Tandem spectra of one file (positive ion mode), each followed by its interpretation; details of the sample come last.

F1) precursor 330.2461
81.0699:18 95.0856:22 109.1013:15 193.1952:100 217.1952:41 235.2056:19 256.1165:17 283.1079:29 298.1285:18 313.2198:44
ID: Ion formula probably C18H36NO2S+.
Peaks:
  313.2198 C18H33O2S+ (loss of NH3)
  235.2056 C16H27O+ (loss of C2H9NOS)
  217.1952 C16H25+ (loss of C2H11NO2S)
  193.1952 C14H25+ (loss of C4H11NO2S)
  109.1013 C8H13+
  95.0856 C7H11+
  81.0699 C6H9+

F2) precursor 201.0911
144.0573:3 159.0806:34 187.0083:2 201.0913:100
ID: C13H13O2+; most likely C13H12O2 as [M+H]+. No structure assigned. Likely class: Naphthalenes.
Peaks:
  201.0913 precursor
  159.0806 C11H11O+ (loss of C2H2O)
Chance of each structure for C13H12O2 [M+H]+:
  2-Acetyl-6-methoxynaphthalene, COc1ccc2cc(C(C)=O)ccc2c1 (11%)
  1-(4-methoxynaphthalen-1-yl)ethanone, COc1ccc(C(C)=O)c2ccccc12 (8%)
  other (81%)

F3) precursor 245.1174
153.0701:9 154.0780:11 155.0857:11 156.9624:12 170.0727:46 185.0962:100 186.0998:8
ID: The ion is C15H17O3+. Likely class: Naphthalenes.
Peaks:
  185.0962 C13H13O+ (loss of C2H4O2)
  170.0727 C12H10O+•
  155.0857 C12H11+ (loss of C3H6O3)
  154.0780 C12H10+•
  153.0701 C12H9+ (loss of C3H8O3)

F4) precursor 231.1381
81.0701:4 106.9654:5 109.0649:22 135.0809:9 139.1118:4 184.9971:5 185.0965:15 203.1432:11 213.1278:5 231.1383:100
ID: The ion is C15H19O2+.
Peaks:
  231.1383 precursor
  213.1278 C15H17O+ (loss of H2O)
  203.1432 C14H19O+ (loss of CO)
  185.0965 C13H13O+ (loss of C2H6O)
  139.1118 C9H15O+ (loss of C6H4O)
  135.0809 C9H11O+ (loss of C6H8O)
  109.0649 C7H9O+ (loss of C8H10O)
  81.0701 C6H9+ (loss of C9H10O2)

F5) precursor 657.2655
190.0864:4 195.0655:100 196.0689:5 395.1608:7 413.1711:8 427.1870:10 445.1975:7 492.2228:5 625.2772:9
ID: C33H41N2O12+; most likely C33H40N2O12 as [M+H]+. No structure assigned.
Peaks:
  492.2228 C25H34NO9+ (loss of C8H7NO3)
  445.1975 C23H29N2O7+
  427.1870 C23H27N2O6+
  413.1711 C22H25N2O6+
  395.1608 C22H23N2O5+
  195.0655 C10H11O4+
  190.0864 C11H12NO2+

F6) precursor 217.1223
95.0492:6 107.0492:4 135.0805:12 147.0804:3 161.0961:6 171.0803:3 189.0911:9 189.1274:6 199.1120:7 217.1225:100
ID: The ion is C14H17O2+.
Peaks:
  217.1225 precursor
  199.1120 C14H15O+ (loss of H2O)
  189.1274 C13H17O+ (loss of CO)
  189.0911 C12H13O2+ (loss of C2H4)
  171.0803 C12H11O+ (loss of C2H6O)
  161.0961 C11H13O+ (loss of C3H4O)
  147.0804 C10H11O+ (loss of C4H6O)
  135.0805 C9H11O+ (loss of C5H6O)
  107.0492 C7H7O+ (loss of C7H10O)
  95.0492 C6H7O+ (loss of C8H10O)

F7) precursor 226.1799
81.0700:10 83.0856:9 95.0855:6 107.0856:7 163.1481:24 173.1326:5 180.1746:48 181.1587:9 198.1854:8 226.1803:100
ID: The ion is C13H24NO2+.
Peaks:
  226.1803 precursor
  198.1854 C12H24NO+ (loss of CO)
  181.1587 C12H21O+ (loss of CH3NO)
  180.1746 C12H22N+ (loss of CH2O2)
  173.1326 C13H17+ (loss of 2 H2O + NH3)
  163.1481 C12H19+ (loss of CH5NO2)
  107.0856 C8H11+ (loss of C5H13NO2)
  95.0855 C7H11+ (loss of C6H13NO2)
  83.0856 C6H11+ (loss of C7H13NO2)
  81.0700 C6H9+ (loss of C7H15NO2)

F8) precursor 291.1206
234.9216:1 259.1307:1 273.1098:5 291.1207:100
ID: The ion is C14H20NaO5+.
Peaks:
  291.1207 precursor
  273.1098 C14H18NaO4+ (loss of H2O)

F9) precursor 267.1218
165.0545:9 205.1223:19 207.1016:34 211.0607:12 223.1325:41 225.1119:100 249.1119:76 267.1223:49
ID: The ion is C14H19O5+.
Peaks:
  267.1223 precursor
  249.1119 C14H17O4+ (loss of H2O)
  225.1119 C12H17O4+ (loss of C2H2O)
  223.1325 C13H19O3+ (loss of CO2)
  211.0607 C10H11O5+ (loss of C4H8)
  207.1016 C12H15O3+ (loss of C2H4O2)
  205.1223 C13H17O2+ (loss of CH2O3)
  165.0545 C9H9O3+ (loss of C5H10O2)

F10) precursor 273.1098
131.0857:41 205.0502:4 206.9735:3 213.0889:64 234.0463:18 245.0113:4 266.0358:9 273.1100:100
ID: C14H18NaO4+; most likely C14H18O4 as [M+Na]+. No structure assigned.
Peaks:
  273.1100 precursor
  213.0889 C12H14NaO2+ (loss of C2H4O2)
  131.0857 C10H11+ (loss of C4H7NaO4)

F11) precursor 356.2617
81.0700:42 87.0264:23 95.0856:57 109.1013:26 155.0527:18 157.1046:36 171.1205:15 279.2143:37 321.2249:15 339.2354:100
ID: Formula only (level 4): ion C20H38NO2S+; adduct uncertain.
Peaks:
  339.2354 C20H35O2S+ (loss of NH3)
  321.2249 C20H33OS+ (loss of H2O + NH3)
  279.2143 C18H31S+ (loss of C2H7NO2)
  171.1205 C10H19S+ (loss of C10H19NO2)
  157.1046 C9H17S+ (loss of C11H21NO2)
  155.0527 C8H11OS+
  109.1013 C8H13+
  95.0856 C7H11+
  87.0264 C4H7S+
  81.0700 C6H9+

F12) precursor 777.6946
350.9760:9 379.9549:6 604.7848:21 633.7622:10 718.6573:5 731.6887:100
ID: The ion is C47H94NaO6+.
Peaks:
  731.6887 C46H92NaO4+ (loss of CH2O2)

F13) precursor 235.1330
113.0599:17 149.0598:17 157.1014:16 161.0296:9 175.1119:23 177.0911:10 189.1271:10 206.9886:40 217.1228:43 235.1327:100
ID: The ion is C14H19O3+.
Peaks:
  235.1327 precursor
  217.1228 C14H17O2+ (loss of H2O)
  189.1271 C13H17O+ (loss of CH2O2)
  177.0911 C11H13O2+ (loss of C3H6O)
  175.1119 C12H15O+ (loss of C2H4O2)
  157.1014 C12H13+ (loss of C2H6O3)
  149.0598 C9H9O2+ (loss of C5H10O)
  113.0599 C6H9O2+ (loss of C8H10O)

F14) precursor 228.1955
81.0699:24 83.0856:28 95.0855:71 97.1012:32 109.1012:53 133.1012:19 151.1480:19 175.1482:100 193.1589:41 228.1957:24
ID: The ion is C13H26NO2+. Likely class: Fatty Acyls.
Peaks:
  228.1957 precursor
  193.1589 C13H21O+ (loss of H2O + NH3)
  175.1482 C13H19+ (loss of 2 H2O + NH3)
  151.1480 C11H19+ (loss of C2H7NO2)
  133.1012 C10H13+ (loss of C3H13NO2)
  109.1012 C8H13+ (loss of C5H13NO2)
  97.1012 C7H13+ (loss of C6H13NO2)
  95.0855 C7H11+ (loss of C6H15NO2)
  83.0856 C6H11+ (loss of C7H15NO2)
  81.0699 C6H9+ (loss of C7H17NO2)

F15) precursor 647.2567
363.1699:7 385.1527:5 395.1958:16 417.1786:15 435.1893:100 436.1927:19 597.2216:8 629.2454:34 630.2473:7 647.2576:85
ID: C33H40N2NaO10+; most likely C33H40N2O10 as [M+Na]+. No structure assigned. Another ion of the same compound would help confirm this.
Peaks:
  647.2576 precursor
  629.2454 C33H38N2NaO9+ (loss of H2O)
  435.1893 C23H28N2NaO5+
  417.1786 C23H26N2NaO4+
  385.1527 C22H22N2NaO3+

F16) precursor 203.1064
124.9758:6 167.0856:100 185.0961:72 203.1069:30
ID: The ion is C13H15O2+.
Peaks:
  203.1069 precursor
  185.0961 C13H13O+ (loss of H2O)
  167.0856 C13H11+ (loss of 2 H2O)

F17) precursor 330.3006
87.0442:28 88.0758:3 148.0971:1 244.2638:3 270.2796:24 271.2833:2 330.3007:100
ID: The ion is C19H40NO3+.
Peaks:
  330.3007 precursor
  270.2796 C17H36NO+ (loss of C2H4O2)
  244.2638 C15H34NO+ (loss of C4H6O2)
  148.0971 C6H14NO3+ (loss of C13H26)
  88.0758 C4H10NO+
  87.0442 C4H7O2+
Chance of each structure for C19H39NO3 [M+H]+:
  CCCCCCCCCCCCCN(CCO)CCOC(C)=O (in silico) (14%)
  other (86%)

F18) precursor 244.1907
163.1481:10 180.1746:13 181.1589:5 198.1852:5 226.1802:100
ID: C13H26NO3+; most likely C13H25NO3 as [M+H]+. No structure assigned. Likely class: Fatty Acyls.
Peaks:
  226.1802 C13H24NO2+ (loss of H2O)
  198.1852 C12H24NO+ (loss of CH2O2)
  181.1589 C12H21O+ (loss of CH5NO2)
  180.1746 C12H22N+ (loss of CH2O2 + H2O)
  163.1481 C12H19+ (loss of CH7NO3)
Chance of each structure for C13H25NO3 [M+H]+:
  13-amino-13-oxotridecanoic acid, NC(=O)CCCCCCCCCCCC(=O)O (in silico) (21%)
  other (79%)

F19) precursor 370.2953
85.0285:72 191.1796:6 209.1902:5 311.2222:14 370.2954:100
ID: Lipid: CAR 14:1 (C21H39NO4, [M+H]+).
Peaks:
  370.2954 precursor
  311.2222 C18H31O4+ (loss of C3H9N)
  209.1902 C14H25O+ (loss of C7H15NO3)
  191.1796 C14H23+ (loss of C7H17NO4)
  85.0285 C4H5O2+

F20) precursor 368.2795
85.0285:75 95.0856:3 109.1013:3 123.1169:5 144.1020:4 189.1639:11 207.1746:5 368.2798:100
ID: Lipid: CAR 14:2 (C21H37NO4, [M+H]+).
Peaks:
  368.2798 precursor
  207.1746 C14H23O+ (loss of C7H15NO3)
  189.1639 C14H21+ (loss of C7H17NO4)
  144.1020 C7H14NO2+
  123.1169 C9H15+
  109.1013 C8H13+
  95.0856 C7H11+
  85.0285 C4H5O2+

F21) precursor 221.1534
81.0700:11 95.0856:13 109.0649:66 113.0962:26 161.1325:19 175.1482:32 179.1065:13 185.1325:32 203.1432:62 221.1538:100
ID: The ion is C14H21O2+.
Peaks:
  221.1538 precursor
  203.1432 C14H19O+ (loss of H2O)
  185.1325 C14H17+ (loss of 2 H2O)
  179.1065 C11H15O2+ (loss of C3H6)
  175.1482 C13H19+ (loss of CH2O2)
  161.1325 C12H17+ (loss of C2H4O2)
  113.0962 C7H13O+ (loss of C7H8O)
  109.0649 C7H9O+ (loss of C7H12O)
  95.0856 C7H11+ (loss of C7H10O2)
  81.0700 C6H9+ (loss of C8H12O2)

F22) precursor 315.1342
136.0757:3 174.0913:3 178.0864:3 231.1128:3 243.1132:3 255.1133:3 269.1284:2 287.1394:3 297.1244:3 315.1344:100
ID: Ion formula probably C17H19N2O4+.
Peaks:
  315.1344 precursor
  297.1244 C17H17N2O3+ (loss of H2O)
  287.1394 C16H19N2O3+ (loss of CO)
  269.1284 C16H17N2O2+ (loss of CH2O2)
  255.1133 C15H15N2O2+ (loss of C2H4O2)
  243.1132 C14H15N2O2+ (loss of C3H4O2)
  231.1128 C13H15N2O2+ (loss of C4H4O2)
  178.0864 C10H12NO2+ (loss of C7H7NO2)
  174.0913 C11H12NO+ (loss of C6H7NO3)
  136.0757 C8H10NO+ (loss of C9H9NO3)

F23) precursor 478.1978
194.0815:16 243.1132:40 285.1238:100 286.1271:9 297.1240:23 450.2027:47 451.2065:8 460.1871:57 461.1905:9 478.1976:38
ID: The ion is C26H28N3O6+. Likely class: Tetrapyrroles and derivatives.
Peaks:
  478.1976 precursor
  460.1871 C26H26N3O5+ (loss of H2O)
  450.2027 C25H28N3O5+ (loss of CO)
  297.1240 C17H17N2O3+ (loss of C9H11NO3)
  285.1238 C16H17N2O3+ (loss of C10H11NO3)
  243.1132 C14H15N2O2+
  194.0815 C10H12NO3+
Chance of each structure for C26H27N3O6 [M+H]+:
  C=CC1=C(C)C(=O)N=C1C=c1[nH]c(=Cc2[nH]c(C=O)c(C)c2CCC(=O)O)c(CCC(=O)O)c1C (in silico) (6%)
  C=CC1=C(C)C(C=c2[nH]c(=Cc3[nH]c(C=O)c(C)c3CCC(=O)O)c(CCC(=O)O)c2C)=NC1=O (in silico) (6%)
  other (88%)

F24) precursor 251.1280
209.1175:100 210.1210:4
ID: The ion is C14H19O4+.
Peaks:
  209.1175 C12H17O3+ (loss of C2H2O)
Chance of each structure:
  CCCCCc1oc(CCC(=O)O)c(C(=O)O)c1C as [M+H-H2O]+ (12%)
  (7-methoxy-2,2-dimethyl-3,4-dihydrochromen-6-yl) acetate, COc1cc2c(cc1OC(C)=O)CCC(C)(C)O2 as [M+H]+ (10%)
  other (78%)

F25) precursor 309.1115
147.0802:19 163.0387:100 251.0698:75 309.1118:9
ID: C19H17O4+; most likely C19H16O4 as [M+H]+. No structure assigned.
Peaks:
  309.1118 precursor
  251.0698 C16H11O3+ (loss of C3H6O)
  163.0387 C9H7O3+ (loss of C10H10O)
  147.0802 C10H11O+ (loss of C9H6O3)

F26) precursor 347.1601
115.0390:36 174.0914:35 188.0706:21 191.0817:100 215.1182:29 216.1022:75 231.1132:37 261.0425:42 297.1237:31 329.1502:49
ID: Level 4: C18H22N2O5 | [M+H]+.
Peaks:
  329.1502 C18H21N2O4+ (loss of H2O)
  297.1237 C17H17N2O3+ (loss of CH6O2)
  231.1132 C13H15N2O2+ (loss of C5H8O3)
  216.1022 C13H14NO2+ (loss of C5H9NO3)
  215.1182 C13H15N2O+ (loss of C5H8O4)
  191.0817 C10H11N2O2+ (loss of C8H12O3)
  188.0706 C11H10NO2+ (loss of C7H13NO3)
  174.0914 C11H12NO+ (loss of C7H11NO4)
  115.0390 C5H7O3+

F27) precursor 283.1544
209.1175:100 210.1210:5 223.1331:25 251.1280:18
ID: C15H23O5+; most likely C15H22O5 as [M+H]+. No structure assigned.
Peaks:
  251.1280 C14H19O4+ (loss of CH4O)
  223.1331 C13H19O3+ (loss of C2H4O2)
  209.1175 C12H17O3+ (loss of C3H6O2)
Chance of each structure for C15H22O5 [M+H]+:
  CCCCCc1cc(C(=O)OC)c(CCC(=O)OC)o1 (17%)
  other (83%)

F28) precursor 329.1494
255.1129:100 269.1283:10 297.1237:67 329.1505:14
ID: C18H21N2O4+; most likely C18H20N2O4 as [M+H]+. No structure assigned.
Peaks:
  329.1505 precursor
  297.1237 C17H17N2O3+ (loss of CH4O)
  269.1283 C16H17N2O2+ (loss of C2H4O2)
  255.1129 C15H15N2O2+ (loss of C3H6O2)
Chance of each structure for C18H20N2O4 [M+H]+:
  C=CC1=C(C)C(=O)NC1=Cc1[nH]c(C=O)c(CCC(=O)OC)c1C (7%)
  CCC1=C2CCc3c([nH]c(C=O)c3CCC(=O)OC)C=C2NC1=O (7%)
  C=CC1=C(C)C(=Cc2[nH]c(C=O)c(CCC(=O)OC)c2C)NC1=O (7%)
  other (79%)

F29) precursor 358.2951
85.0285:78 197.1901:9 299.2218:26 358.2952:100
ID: Lipid: CAR 13:0 (C20H39NO4, [M+H]+).
Peaks:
  358.2952 precursor
  299.2218 C17H31O4+ (loss of C3H9N)
  197.1901 C13H25O+ (loss of C7H15NO3)
  85.0285 C4H5O2+

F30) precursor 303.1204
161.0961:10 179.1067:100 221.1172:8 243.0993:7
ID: C15H20NaO5+; most likely C15H20O5 as [M+Na]+. No structure assigned.
Peaks:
  243.0993 C13H16NaO3+ (loss of C2H4O2)
  221.1172 C13H17O3+ (loss of C2H3NaO2)
  179.1067 C11H15O2+ (loss of C4H5NaO3)
  161.0961 C11H13O+ (loss of C4H7NaO4)
Chance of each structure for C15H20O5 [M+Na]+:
  CCOc1ccc(C(OC(C)=O)C(C)OC(C)=O)cc1 (in silico) (11%)
  (5-acetyloxy-2-methoxy-3,4,6-trimethylphenyl)methyl acetate, COc1c(C)c(C)c(OC(C)=O)c(C)c1COC(C)=O (8%)
  2-(2-acetyloxy-4-ethyl-5-methoxyphenyl)ethyl acetate, CCc1cc(OC(C)=O)c(CCOC(C)=O)cc1OC (4%)
  (4-acetyl-2,6-diethoxyphenyl)methyl acetate, CCOc1cc(C(C)=O)cc(OCC)c1COC(C)=O (3%)
  other (74%)

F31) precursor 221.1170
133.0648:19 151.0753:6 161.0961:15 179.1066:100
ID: The ion is C13H17O3+.
Peaks:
  179.1066 C11H15O2+ (loss of C2H2O)
  161.0961 C11H13O+ (loss of C2H4O2)
  151.0753 C9H11O2+ (loss of C4H6O)
  133.0648 C9H9O+ (loss of C4H8O2)

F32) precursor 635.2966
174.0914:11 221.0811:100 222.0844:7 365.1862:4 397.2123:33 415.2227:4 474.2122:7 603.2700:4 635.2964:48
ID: [M+H]+, C35H42N2O9, COC(=O)C1C2CC3c4[nH]c5cc(OC)ccc5c4CCN3CC2CC(OC(=O)C=Cc2cc(OC)c(OC)c(OC)c2)C1OC, rescinnamine [level 2].
Peaks:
  635.2964 precursor
  474.2122 C25H32NO8+ (loss of C10H11NO)
  415.2227 C23H31N2O5+
  397.2123 C23H29N2O4+
  365.1862 C22H25N2O3+
  221.0811 C12H13O4+ (*C(=O)C=Cc1cc(OC)c(OC)c(OC)c1)
  174.0914 C11H12NO+

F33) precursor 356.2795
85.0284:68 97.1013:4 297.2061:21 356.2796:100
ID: Level 3: CAR 13:1 | C20H37NO4 | [M+H]+.
Peaks:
  356.2796 precursor
  297.2061 C17H29O4+ (loss of C3H9N)
  97.1013 C7H13+
  85.0284 C4H5O2+

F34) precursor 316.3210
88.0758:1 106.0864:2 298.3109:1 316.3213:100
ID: The ion is C19H42NO2+.
Peaks:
  316.3213 precursor
  298.3109 C19H40NO+ (loss of H2O)

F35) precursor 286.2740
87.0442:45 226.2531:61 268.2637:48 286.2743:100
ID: The ion is C17H36NO2+. Likely class: Carboxylic acids and derivatives.
Peaks:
  286.2743 precursor
  268.2637 C17H34NO+ (loss of H2O)
  226.2531 C15H32N+ (loss of C2H4O2)
  87.0442 C4H7O2+ (loss of C13H29N)

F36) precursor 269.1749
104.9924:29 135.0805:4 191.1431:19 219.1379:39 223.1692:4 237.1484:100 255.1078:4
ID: C15H25O4+; most likely C15H24O4 as [M+H]+. No structure assigned.
Peaks:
  237.1484 C14H21O3+ (loss of CH4O)
  223.1692 C14H23O2+ (loss of CH2O2)
  219.1379 C14H19O2+ (loss of CH6O2)
  191.1431 C13H19O+ (loss of C2H6O3)
  135.0805 C9H11O+ (loss of C6H14O3)

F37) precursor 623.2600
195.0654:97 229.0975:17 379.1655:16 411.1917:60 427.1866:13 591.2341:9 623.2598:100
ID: C33H39N2O10+; most likely C33H38N2O10 as [M+H]+. No structure assigned.
Peaks:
  623.2598 precursor
  591.2341 C32H35N2O9+ (loss of CH4O)
  427.1866 C23H27N2O6+ (loss of C10H12O4)
  411.1917 C23H27N2O5+
  379.1655 C22H23N2O4+
  229.0975 C13H13N2O2+
  195.0654 C10H11O4+

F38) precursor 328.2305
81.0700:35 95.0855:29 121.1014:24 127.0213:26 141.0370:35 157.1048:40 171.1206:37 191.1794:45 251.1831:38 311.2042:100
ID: Ion formula probably C18H34NO2S+.
Peaks:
  311.2042 C18H31O2S+ (loss of NH3)
  251.1831 C16H27S+ (loss of C2H7NO2)
  191.1794 C14H23+ (loss of C4H11NO2S)
  171.1206 C10H19S+ (loss of C8H15NO2)
  157.1048 C9H17S+ (loss of C9H17NO2)
  141.0370 C7H9OS+ (loss of C11H25NO)
  127.0213 C6H7OS+
  121.1014 C9H13+
  95.0855 C7H11+
  81.0700 C6H9+
